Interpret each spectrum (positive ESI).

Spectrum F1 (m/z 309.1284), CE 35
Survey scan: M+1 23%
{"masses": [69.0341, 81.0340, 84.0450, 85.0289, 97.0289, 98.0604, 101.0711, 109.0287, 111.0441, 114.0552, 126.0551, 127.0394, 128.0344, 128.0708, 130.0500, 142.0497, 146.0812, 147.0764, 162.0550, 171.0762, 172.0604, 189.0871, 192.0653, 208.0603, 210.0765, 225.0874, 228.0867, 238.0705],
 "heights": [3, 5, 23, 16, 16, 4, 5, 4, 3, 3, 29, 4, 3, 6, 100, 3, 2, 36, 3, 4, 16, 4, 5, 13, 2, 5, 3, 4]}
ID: C11H21N2O8+; most likely C11H20N2O8 as [M+H]+. No structure assigned. Class: Carboxylic acids and derivatives. (p = 0.98). Observed at 7.3 min.
Chance of each structure for C11H20N2O8 [M+H]+: NC(=O)CCC(NCC1(O)OCC(O)C(O)C1O)C(=O)O (12%); NC(=O)CCC(NCC(=O)C(O)C(O)C(O)CO)C(=O)O (10%); NC(=O)CCC(NC(C=O)C(O)C(O)C(O)CO)C(=O)O (in silico) (9%); NC(=O)CCC(NC1OC(CO)C(O)C(O)C1O)C(=O)O (5%); not listed (64%)
Annotated peaks: 81.0340: C5H5O+; 84.0450: C4H6NO+; 85.0289: C4H5O2+; 97.0289: C5H5O2+; 101.0711: C4H9N2O+; 126.0551: C6H8NO2+; 128.0708: C6H10NO2+; 130.0500: C5H8NO3+; 147.0764: C5H11N2O3+; 171.0762: C7H11N2O3+; 172.0604: C7H10NO4+; 189.0871: C7H13N2O4+; 192.0653: C10H10NO3+; 208.0603: C10H10NO4+; 225.0874: C10H13N2O4+ (CH8O4 lost); 238.0705: C11H12NO5+ (H9NO3 lost)

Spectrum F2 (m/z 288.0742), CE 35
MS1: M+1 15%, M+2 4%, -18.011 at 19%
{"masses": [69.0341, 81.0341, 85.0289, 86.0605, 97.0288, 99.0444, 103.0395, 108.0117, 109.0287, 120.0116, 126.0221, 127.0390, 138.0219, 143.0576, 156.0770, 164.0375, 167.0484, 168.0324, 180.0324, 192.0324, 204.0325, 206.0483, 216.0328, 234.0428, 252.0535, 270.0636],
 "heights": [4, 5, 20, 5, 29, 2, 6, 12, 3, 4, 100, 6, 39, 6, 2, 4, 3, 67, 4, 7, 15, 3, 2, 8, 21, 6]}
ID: C8H18NO8S+; most likely C8H17NO8S as [M+H]+. No structure assigned. (p = 0.98). Observed at 7.8 min.
Chance of each structure for C8H17NO8S [M+H]+: O=C(CNCCS(=O)(=O)O)C(O)C(O)C(O)CO (24%); O=CC(NCCS(=O)(=O)O)C(O)C(O)C(O)CO (in silico) (12%); not listed (64%)
Annotated peaks: 69.0341: C4H5O+; 81.0341: C5H5O+; 85.0289: C4H5O2+; 86.0605: C4H8NO+; 97.0288: C5H5O2+; 103.0395: C4H7O3+; 108.0117: C2H6NO2S+; 126.0221: C2H8NO3S+; 127.0390: C6H7O3+; 138.0219: C3H8NO3S+; 164.0375: C5H10NO3S+; 168.0324: C4H10NO4S+; 180.0324: C5H10NO4S+; 192.0324: C6H10NO4S+ (C2H8O4 lost); 204.0325: C7H10NO4S+ (CH8O4 lost); 234.0428: C8H12NO5S+ (3 H2O lost); 252.0535: C8H14NO6S+ (2 H2O lost); 270.0636: C8H16NO7S+ (H2O lost)

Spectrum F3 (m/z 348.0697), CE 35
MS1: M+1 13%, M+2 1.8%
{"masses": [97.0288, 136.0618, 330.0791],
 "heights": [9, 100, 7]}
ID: [M+H]+ of C10H14N5O7P: 3'-AMP, Nc1ncnc2c1ncn2C1OC(CO)C(OP(=O)(O)O)C1O, or an isomer much like it. Class: Purine nucleotides. (p = 0.94). Observed at 7.8 min.
Chance of each structure for C10H14N5O7P [M+H]+: 2'-Adenylic acid, Nc1ncnc2c1ncn2C1OC(CO)C(O)C1OP(=O)(O)O (30%); 3'-AMP, Nc1ncnc2c1ncn2C1OC(CO)C(OP(=O)(O)O)C1O (22%); adenosine 5'-monophosphate, Nc1ncnc2c1ncn2C1OC(COP(=O)(O)O)C(O)C1O (3%); not listed (45%)
Annotated peaks: 97.0288: C5H5O2+; 136.0618: C5H6N5+

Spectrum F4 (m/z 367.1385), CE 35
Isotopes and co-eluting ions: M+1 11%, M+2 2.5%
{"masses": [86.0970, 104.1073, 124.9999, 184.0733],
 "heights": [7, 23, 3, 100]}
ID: Ion formula C10H29N2O8P2+; adduct and structure open. Another ion of the same compound would help confirm this. (p = 0.98). Observed at 8.3 min.
Annotated peaks: 86.0970: C5H12N+; 104.1073: C5H14NO+; 184.0733: C5H15NO4P+

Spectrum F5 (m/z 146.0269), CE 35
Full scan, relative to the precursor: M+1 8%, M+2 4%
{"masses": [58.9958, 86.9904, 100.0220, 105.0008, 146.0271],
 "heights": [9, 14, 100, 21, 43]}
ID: Ion formula C5H8NO2S+; adduct and structure open. Class: Carboxylic acids and derivatives. May be an in-source fragment. (p = 1.00). Observed at 8.4 min.
Annotated peaks: 58.9958: C2H3S+ (C3H5NO2 lost); 86.9904: C3H3OS+ (C2H5NO lost); 100.0220: C4H6NS+ (CH2O2 lost); 105.0008: C3H5O2S+ (C2H3N lost); 146.0271: precursor

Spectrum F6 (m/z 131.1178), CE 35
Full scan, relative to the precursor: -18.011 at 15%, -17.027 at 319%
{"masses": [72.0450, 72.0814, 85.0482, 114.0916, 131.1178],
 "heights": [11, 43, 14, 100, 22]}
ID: N-acetylputrescine, CC(=O)NCCCCN; C6H14N2O, [M+H]+. No standard was run. Class: Carboximidic acids and derivatives. (p = 0.99). Observed at 9.1 min.
Chance of each structure for C6H14N2O [M+H]+: N-acetylputrescine, CC(=O)NCCCCN (99%); not listed (1%)
Annotated peaks: 72.0450: C3H6NO+ (C3H9N lost); 72.0814: C4H10N+ (piece *CCCCN); 114.0916: C6H12NO+ (NH3 lost); 131.1178: precursor

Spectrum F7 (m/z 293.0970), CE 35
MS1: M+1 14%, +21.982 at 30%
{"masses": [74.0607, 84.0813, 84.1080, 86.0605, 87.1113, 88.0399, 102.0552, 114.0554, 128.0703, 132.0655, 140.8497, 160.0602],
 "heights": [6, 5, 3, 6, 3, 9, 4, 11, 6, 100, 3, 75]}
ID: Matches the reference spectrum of EDTA. Formula C10H16N2O8, ion [M+H]+, structure O=C(O)CN(CCN(CC(=O)O)CC(=O)O)CC(=O)O. Class: Carboxylic acids and derivatives. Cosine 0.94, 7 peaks. Observed at 9.3 min.
Annotated peaks: 74.0607: C3H8NO+; 86.0605: C4H8NO+; 88.0399: C3H6NO2+; 102.0552: C4H8NO2+; 114.0554: C5H8NO2+; 132.0655: C5H10NO3+; 160.0602: C6H10NO4+ (piece *CCN(CC(=O)O)CC(=O)O)

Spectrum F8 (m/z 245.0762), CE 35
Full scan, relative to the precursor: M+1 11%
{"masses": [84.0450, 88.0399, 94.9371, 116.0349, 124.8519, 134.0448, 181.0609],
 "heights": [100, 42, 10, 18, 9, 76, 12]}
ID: C9H13N2O6+; most likely C9H12N2O6 as [M+H]+. No structure assigned. (p = 0.91). Observed at 10.6 min.
Chance of each structure for C9H12N2O6 [M+H]+: PyroGlu-Asp, O=C(O)CC(NC(=O)C1CCC(=O)N1)C(=O)O (54%); not listed (46%)
Annotated peaks: 84.0450: C4H6NO+; 88.0399: C3H6NO2+; 116.0349: C4H6NO3+; 134.0448: C4H8NO4+; 181.0609: C8H9N2O3+ (CH2O2 + H2O lost)

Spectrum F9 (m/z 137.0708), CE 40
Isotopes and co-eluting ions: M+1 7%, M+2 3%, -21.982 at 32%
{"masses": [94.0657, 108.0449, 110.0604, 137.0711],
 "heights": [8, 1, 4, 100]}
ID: Ion formula C7H9N2O+; adduct and structure open. Class: Pyridines and derivatives. (p = 1.00). Observed at 11.2 min.
Annotated peaks: 94.0657: C6H8N+ (HNCO lost); 108.0449: C6H6NO+ (CH3N lost); 110.0604: C6H8NO+ (HCN lost); 137.0711: precursor

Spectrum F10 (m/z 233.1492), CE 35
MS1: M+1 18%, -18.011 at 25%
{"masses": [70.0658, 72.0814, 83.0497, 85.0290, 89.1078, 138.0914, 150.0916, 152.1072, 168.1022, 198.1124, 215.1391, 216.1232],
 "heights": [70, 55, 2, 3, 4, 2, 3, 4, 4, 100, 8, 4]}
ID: Ion formula C10H21N2O4+; adduct and structure open. (p = 1.00). Observed at 11.5 min.
Chance of each structure for C10H22N2O5 [M+H-H2O]+: NCCCCNC1C(O)OC(CO)C(O)C1O (in silico) (9%); NCCCCNCC(=O)C(O)C(O)C(O)CO (in silico) (4%); not listed (87%)
Annotated peaks: 70.0658: C4H8N+; 72.0814: C4H10N+; 168.1022: C9H14NO2+ (CH7NO2 lost); 198.1124: C10H16NO3+ (H2O + NH3 lost); 215.1391: C10H19N2O3+ (H2O lost); 216.1232: C10H18NO4+ (NH3 lost)

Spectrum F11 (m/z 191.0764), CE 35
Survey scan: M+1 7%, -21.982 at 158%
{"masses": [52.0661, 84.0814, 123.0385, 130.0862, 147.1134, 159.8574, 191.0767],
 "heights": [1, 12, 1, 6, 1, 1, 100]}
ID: No confident match or formula. Observed at 12.0 min.

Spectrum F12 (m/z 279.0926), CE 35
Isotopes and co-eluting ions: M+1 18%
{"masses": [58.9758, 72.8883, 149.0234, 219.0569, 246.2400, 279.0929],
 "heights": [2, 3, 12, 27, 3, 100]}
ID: Unknown. Observed at 14.0 min.

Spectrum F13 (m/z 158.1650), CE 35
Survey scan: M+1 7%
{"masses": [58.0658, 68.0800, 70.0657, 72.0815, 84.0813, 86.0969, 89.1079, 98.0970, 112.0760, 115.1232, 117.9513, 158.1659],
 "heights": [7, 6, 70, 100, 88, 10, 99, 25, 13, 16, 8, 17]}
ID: C8H20N3+; most likely C8H19N3 as [M+H]+. No structure assigned. Class: Organonitrogen compounds. (p = 0.96). Observed at 14.4 min.
Chance of each structure for C8H19N3 [M+H]+: NCC=CCNCCCCN (in silico) (15%); CNCCCNCC=CCN (in silico) (3%); not listed (82%)
Annotated peaks: 58.0658: C3H8N+; 70.0657: C4H8N+ (C4H12N2 lost); 72.0815: C4H10N+ (C4H10N2 lost); 84.0813: C5H10N+ (C3H10N2 lost); 86.0969: C5H12N+ (C3H8N2 lost); 89.1079: C4H13N2+ (C4H7N lost); 98.0970: C6H12N+ (C2H8N2 lost); 115.1232: C6H15N2+ (C2H5N lost); 158.1659: precursor

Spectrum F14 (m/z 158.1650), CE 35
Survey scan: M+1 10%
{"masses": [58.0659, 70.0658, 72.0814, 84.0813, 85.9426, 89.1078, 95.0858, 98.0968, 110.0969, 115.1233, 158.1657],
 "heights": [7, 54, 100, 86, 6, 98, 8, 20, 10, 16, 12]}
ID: C8H20N3+; most likely C8H19N3 as [M+H]+. No structure assigned. Class: Organonitrogen compounds. (p = 0.96). Observed at 14.8 min.
Chance of each structure for C8H19N3 [M+H]+: NCC=CCNCCCCN (in silico) (15%); CNCCCNCC=CCN (in silico) (3%); not listed (82%)
Annotated peaks: 58.0659: C3H8N+; 70.0658: C4H8N+ (C4H12N2 lost); 72.0814: C4H10N+ (C4H10N2 lost); 84.0813: C5H10N+ (C3H10N2 lost); 89.1078: C4H13N2+ (C4H7N lost); 98.0968: C6H12N+ (C2H8N2 lost); 115.1233: C6H15N2+ (C2H5N lost); 158.1657: precursor

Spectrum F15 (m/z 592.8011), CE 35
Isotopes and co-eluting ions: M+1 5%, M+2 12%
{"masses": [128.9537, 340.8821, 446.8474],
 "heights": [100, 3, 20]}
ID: Unassigned. Observed at 15.3 min.

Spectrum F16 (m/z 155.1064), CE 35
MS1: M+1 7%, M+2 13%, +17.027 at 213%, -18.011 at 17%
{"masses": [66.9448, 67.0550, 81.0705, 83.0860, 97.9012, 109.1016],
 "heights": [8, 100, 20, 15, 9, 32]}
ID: C9H15O2+; most likely C9H14O2 as [M+H]+. No structure assigned. (p = 0.89). Observed at 17.4 min.
Annotated peaks: 67.0550: C5H7+ (C4H8O2 lost); 81.0705: C6H9+ (C3H6O2 lost); 83.0860: C6H11+ (C3H4O2 lost); 109.1016: C8H13+ (CH2O2 lost)

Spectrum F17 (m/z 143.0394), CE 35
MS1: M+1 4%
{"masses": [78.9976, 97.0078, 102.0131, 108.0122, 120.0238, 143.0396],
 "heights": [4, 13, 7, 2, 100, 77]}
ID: Unknown. Observed at 19.0 min.

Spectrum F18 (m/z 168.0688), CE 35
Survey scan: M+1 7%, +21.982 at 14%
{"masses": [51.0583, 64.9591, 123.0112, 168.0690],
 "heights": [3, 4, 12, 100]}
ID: Ion formula C5H14NO3S+; adduct and structure open. May be an in-source fragment. (p = 0.94). Observed at 21.1 min.
Annotated peaks: 123.0112: C3H7O3S+ (C2H7N lost); 168.0690: precursor

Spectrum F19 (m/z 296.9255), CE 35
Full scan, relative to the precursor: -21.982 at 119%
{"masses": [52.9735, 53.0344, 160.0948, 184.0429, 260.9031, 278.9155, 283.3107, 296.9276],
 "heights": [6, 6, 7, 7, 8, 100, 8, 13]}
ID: Not annotated. Observed at 21.5 min.

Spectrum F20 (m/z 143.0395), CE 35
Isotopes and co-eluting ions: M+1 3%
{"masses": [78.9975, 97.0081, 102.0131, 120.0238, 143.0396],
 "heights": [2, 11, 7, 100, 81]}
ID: Unassigned. Observed at 22.3 min.

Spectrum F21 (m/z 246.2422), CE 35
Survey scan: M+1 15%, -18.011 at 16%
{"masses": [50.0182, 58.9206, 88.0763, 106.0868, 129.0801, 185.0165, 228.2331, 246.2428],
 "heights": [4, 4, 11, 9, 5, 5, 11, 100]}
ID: Ion formula C14H32NO2+; adduct and structure open. Class: Fatty Acyls. (p = 1.00). Observed at 23.4 min.
Annotated peaks: 228.2331: C14H30NO+ (H2O lost); 246.2428: precursor

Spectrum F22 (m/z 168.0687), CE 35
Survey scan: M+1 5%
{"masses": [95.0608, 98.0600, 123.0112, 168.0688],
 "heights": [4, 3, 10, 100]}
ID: Ion formula C5H14NO3S+; adduct and structure open. May be an in-source fragment. (p = 0.91). Observed at 24.7 min.
Annotated peaks: 98.0600: C5H8NO+ (H6O2S lost); 123.0112: C3H7O3S+ (C2H7N lost); 168.0688: precursor

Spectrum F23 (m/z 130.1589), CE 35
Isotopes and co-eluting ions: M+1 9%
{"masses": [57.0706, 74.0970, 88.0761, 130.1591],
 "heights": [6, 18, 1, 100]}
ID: Ion formula C8H20N+; adduct and structure open. Class: Organonitrogen compounds. (p = 1.00). Observed at 27.2 min.
Annotated peaks: 57.0706: C4H9+ (C4H11N lost); 74.0970: C4H12N+ (C4H8 lost); 130.1591: precursor

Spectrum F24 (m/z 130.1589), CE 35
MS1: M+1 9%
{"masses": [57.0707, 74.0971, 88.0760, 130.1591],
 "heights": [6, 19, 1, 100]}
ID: Ion formula C8H20N+; adduct and structure open. Class: Organonitrogen compounds. (p = 1.00). Observed at 27.5 min.
Annotated peaks: 57.0707: C4H9+ (C4H11N lost); 74.0971: C4H12N+ (C4H8 lost); 130.1591: precursor

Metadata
Organism or sample type: Mus musculus
Mass spectrometer: Thermo Q Exactive Orbitrap
Study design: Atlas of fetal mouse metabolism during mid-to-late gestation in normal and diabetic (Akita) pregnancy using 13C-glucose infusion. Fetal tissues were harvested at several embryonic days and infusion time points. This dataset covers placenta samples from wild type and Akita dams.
Material: placenta
Method: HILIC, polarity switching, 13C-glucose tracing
Genotype: wild type
Sample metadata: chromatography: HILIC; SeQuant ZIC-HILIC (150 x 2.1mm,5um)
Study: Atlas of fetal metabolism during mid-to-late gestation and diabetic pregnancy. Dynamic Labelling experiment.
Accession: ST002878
